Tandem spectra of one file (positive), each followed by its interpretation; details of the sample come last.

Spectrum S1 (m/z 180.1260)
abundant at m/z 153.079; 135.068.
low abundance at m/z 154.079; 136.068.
Best structure, with high confidence: Hexamethylphosphoramide, CN(C)P(=O)(N(C)C)N(C)C (C6H18N3OP, [M+H]+). Confidence 0.94.
Structure candidates for C6H18N3OP [M+H]+, most likely first: Hexamethylphosphoramide, CN(C)P(=O)(N(C)C)N(C)C: 94% | not listed: 6%
Fragment ions: 135.068 = C4H12N2OP+ (C2H7N lost)

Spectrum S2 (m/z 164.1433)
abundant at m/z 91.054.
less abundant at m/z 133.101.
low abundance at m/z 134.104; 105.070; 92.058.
The ion is C11H18N+. Confidence 1.00.
Fragment ions: 133.101 = C10H13+ (CH5N lost) | 105.070 = C8H9+ (C3H9N lost) | 91.054 = C7H7+ (C4H11N lost)

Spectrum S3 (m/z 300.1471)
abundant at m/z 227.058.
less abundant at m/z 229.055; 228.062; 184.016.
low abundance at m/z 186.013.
Level 2: Metoclopramide | C14H22ClN3O2 | [M+H]+ | CCN(CC)CCNC(=O)c1cc(Cl)c(N)cc1OC.
Fragment ions: 227.058 = C10H12ClN2O2+ (C4H11N lost) | 184.016 = C8H7ClNO2+ (C6H16N2 lost)
